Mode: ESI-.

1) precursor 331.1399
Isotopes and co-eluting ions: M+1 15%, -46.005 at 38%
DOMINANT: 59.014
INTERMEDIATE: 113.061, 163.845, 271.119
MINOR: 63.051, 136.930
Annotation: The ion is C15H23O8-. (p = 0.99). tR 1610 s. Collision energy 30.
Peaks:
  59.014: C2H3O2-
  113.061: C6H9O2-
  271.119: C13H19O6- (loss of C2H4O2)

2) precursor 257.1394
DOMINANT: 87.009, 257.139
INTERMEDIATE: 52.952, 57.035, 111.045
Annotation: The ion is C13H21O5-. (p = 0.94). tR 1604 s. Collision energy 30.
Peaks:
  57.035: C3H5O-
  87.009: C3H3O3-
  111.045: C6H7O2-
  257.139: C13H21O5- (precursor)

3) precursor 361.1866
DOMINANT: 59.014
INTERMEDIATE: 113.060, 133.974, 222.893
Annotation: The ion is C17H29O8-. (p = 0.96). tR 1606 s. Collision energy 30.
Peaks:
  59.014: C2H3O2-
  113.060: C6H9O2-

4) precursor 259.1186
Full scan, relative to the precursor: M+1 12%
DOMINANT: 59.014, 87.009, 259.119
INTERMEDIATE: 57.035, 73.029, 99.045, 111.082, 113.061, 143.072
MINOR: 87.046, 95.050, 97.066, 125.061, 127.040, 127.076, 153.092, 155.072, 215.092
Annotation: The ion is C12H19O6-. (p = 1.00). tR 1606 s. Collision energy 30.
Peaks:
  57.035: C3H5O-
  59.014: C2H3O2-
  73.029: C3H5O2-
  87.009: C3H3O3-
  87.046: C4H7O2-
  95.050: C6H7O-
  97.066: C6H9O-
  99.045: C5H7O2-
  111.082: C7H11O-
  113.061: C6H9O2-
  125.061: C7H9O2-
  127.040: C6H7O3-
  127.076: C7H11O2-
  143.072: C7H11O3-
  153.092: C9H13O2-
  155.072: C8H11O3-
  215.092: C10H15O5- (loss of C2H4O)
  259.119: C12H19O6- (precursor)

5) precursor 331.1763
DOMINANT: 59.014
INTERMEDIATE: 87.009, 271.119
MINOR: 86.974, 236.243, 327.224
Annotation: The ion is C16H27O7-. (p = 0.98). tR 1606 s. Collision energy 30.
Peaks:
  59.014: C2H3O2-
  87.009: C3H3O3-
  271.119: C13H19O6- (loss of C3H8O)

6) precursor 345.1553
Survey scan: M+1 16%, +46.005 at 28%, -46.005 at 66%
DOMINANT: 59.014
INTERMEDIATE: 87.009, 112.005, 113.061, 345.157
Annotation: The ion is C16H25O8-. (p = 0.91). tR 1608 s. Collision energy 30.
Peaks:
  59.014: C2H3O2-
  87.009: C3H3O3-
  113.061: C6H9O2-
  345.157: C16H25O8- (precursor)

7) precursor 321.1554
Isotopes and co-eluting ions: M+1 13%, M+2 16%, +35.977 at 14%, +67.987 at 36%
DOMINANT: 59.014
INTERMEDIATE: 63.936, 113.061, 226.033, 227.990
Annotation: The ion is C14H25O8-. (p = 0.94). tR 1608 s. Collision energy 30.
Peaks:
  59.014: C2H3O2-
  113.061: C6H9O2-

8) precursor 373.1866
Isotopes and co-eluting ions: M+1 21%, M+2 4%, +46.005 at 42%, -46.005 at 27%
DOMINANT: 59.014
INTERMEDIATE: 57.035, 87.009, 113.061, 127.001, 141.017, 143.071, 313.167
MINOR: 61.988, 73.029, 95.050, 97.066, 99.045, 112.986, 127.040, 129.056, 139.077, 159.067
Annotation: The ion is C18H29O8-. (p = 1.00). tR 1609 s. Collision energy 30.
Peaks:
  57.035: C3H5O-
  59.014: C2H3O2-
  73.029: C3H5O2-
  87.009: C3H3O3-
  95.050: C6H7O-
  97.066: C6H9O-
  99.045: C5H7O2-
  113.061: C6H9O2-
  127.040: C6H7O3-
  129.056: C6H9O3-
  139.077: C8H11O2-
  143.071: C7H11O3-
  159.067: C7H11O4-

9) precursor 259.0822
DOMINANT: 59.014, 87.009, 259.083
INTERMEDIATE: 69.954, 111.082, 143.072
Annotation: The ion is C11H15O7-. (p = 0.99). tR 1607 s. Collision energy 30.
Peaks:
  59.014: C2H3O2-
  87.009: C3H3O3-
  111.082: C7H11O-
  143.072: C7H11O3-
  259.083: C11H15O7- (precursor)

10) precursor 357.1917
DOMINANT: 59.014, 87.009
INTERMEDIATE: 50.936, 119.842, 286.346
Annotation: The ion is C18H29O7-. (p = 0.90). tR 1609 s. Collision energy 30.
Peaks:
  59.014: C2H3O2-
  87.009: C3H3O3-

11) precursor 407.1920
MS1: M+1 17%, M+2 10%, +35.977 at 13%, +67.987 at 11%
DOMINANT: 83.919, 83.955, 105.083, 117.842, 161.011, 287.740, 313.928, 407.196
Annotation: No confident match or formula. tR 1610 s. Collision energy 30.

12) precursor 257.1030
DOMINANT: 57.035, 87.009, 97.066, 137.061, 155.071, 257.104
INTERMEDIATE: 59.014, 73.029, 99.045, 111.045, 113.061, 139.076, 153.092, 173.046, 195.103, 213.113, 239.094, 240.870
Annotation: The ion is C12H17O6-. (p = 1.00). tR 1605 s. Collision energy 30.
Peaks:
  57.035: C3H5O-
  59.014: C2H3O2-
  73.029: C3H5O2-
  87.009: C3H3O3-
  97.066: C6H9O-
  99.045: C5H7O2-
  111.045: C6H7O2-
  113.061: C6H9O2-
  137.061: C8H9O2-
  139.076: C8H11O2-
  153.092: C9H13O2-
  155.071: C8H11O3-
  173.046: C7H9O5- (loss of C5H8O)
  195.103: C11H15O3- (loss of CH2O3)
  213.113: C11H17O4- (loss of CO2)
  239.094: C12H15O5- (loss of H2O)
  257.104: C12H17O6- (precursor)

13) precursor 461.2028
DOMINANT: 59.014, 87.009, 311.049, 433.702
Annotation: The ion is C21H33O11-. This ion alone may not settle the call. (p = 0.90). tR 1603 s. Collision energy 30.
Peaks:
  59.014: C2H3O2-
  87.009: C3H3O3-

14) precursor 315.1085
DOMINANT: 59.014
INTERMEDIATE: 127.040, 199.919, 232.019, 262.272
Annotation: The ion is C14H19O8-. (p = 0.91). tR 1608 s. Collision energy 30.
Peaks:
  59.014: C2H3O2-
  127.040: C6H7O3-

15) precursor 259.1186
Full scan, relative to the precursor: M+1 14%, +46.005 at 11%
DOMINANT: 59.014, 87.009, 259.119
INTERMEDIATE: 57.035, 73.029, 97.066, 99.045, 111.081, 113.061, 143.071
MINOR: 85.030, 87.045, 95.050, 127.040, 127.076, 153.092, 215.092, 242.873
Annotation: The ion is C12H19O6-. (p = 1.00). tR 1611 s. Collision energy 30.
Peaks:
  57.035: C3H5O-
  59.014: C2H3O2-
  73.029: C3H5O2-
  85.030: C4H5O2-
  87.009: C3H3O3-
  87.045: C4H7O2-
  95.050: C6H7O-
  97.066: C6H9O-
  99.045: C5H7O2-
  111.081: C7H11O-
  113.061: C6H9O2-
  127.040: C6H7O3-
  127.076: C7H11O2-
  143.071: C7H11O3-
  153.092: C9H13O2-
  215.092: C10H15O5- (loss of C2H4O)
  259.119: C12H19O6- (precursor)

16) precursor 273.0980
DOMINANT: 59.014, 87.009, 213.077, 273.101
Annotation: The ion is C12H17O7-. (p = 0.99). tR 1608 s. Collision energy 30.
Peaks:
  59.014: C2H3O2-
  87.009: C3H3O3-
  213.077: C10H13O5- (loss of C2H4O2)
  273.101: C12H17O7- (precursor)

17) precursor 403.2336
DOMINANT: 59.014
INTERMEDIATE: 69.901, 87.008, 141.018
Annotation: The ion is C20H35O8-. (p = 0.94). tR 1605 s. Collision energy 30.
Peaks:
  59.014: C2H3O2-
  87.008: C3H3O3-

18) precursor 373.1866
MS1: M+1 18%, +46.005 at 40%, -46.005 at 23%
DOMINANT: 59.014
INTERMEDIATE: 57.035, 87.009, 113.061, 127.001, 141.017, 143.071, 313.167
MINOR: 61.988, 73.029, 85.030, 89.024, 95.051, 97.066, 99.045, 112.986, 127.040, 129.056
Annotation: The ion is C18H29O8-. (p = 1.00). tR 1604 s. Collision energy 30.
Peaks:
  57.035: C3H5O-
  59.014: C2H3O2-
  73.029: C3H5O2-
  85.030: C4H5O2-
  87.009: C3H3O3-
  89.024: C3H5O3-
  95.051: C6H7O-
  97.066: C6H9O-
  99.045: C5H7O2-
  113.061: C6H9O2-
  127.040: C6H7O3-
  129.056: C6H9O3-
  143.071: C7H11O3-

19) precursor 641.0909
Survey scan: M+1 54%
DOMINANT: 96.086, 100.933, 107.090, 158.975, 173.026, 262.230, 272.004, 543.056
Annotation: Unknown. tR 1609 s. Collision energy 30.

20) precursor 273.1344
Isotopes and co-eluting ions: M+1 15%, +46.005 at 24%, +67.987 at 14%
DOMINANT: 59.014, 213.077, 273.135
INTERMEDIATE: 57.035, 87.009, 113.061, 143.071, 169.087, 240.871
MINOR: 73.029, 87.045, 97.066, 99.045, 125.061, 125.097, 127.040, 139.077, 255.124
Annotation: The ion is C13H21O6-. (p = 1.00). tR 1607 s. Collision energy 30.
Peaks:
  57.035: C3H5O-
  59.014: C2H3O2-
  73.029: C3H5O2-
  87.009: C3H3O3-
  87.045: C4H7O2-
  97.066: C6H9O-
  99.045: C5H7O2-
  113.061: C6H9O2-
  125.061: C7H9O2-
  125.097: C8H13O-
  127.040: C6H7O3-
  139.077: C8H11O2-
  143.071: C7H11O3-
  169.087: C9H13O3-
  213.077: C10H13O5- (loss of C3H8O)
  255.124: C13H19O5- (loss of H2O)
  273.135: C13H21O6- (precursor)

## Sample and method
Source: Caenorhabditis elegans
MS platform: Thermo Orbitrap ID-X Tribrid
Study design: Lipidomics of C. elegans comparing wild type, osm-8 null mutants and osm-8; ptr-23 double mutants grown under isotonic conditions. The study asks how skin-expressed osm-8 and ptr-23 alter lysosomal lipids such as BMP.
This injection: genotype: osm-8(dr170) mutant; time: day 1 adult; material: whole worms (day 1 adults); medium: NGM plates with OP50, 51 mM NaCl; method: negative mode lipidomics, C18
Study: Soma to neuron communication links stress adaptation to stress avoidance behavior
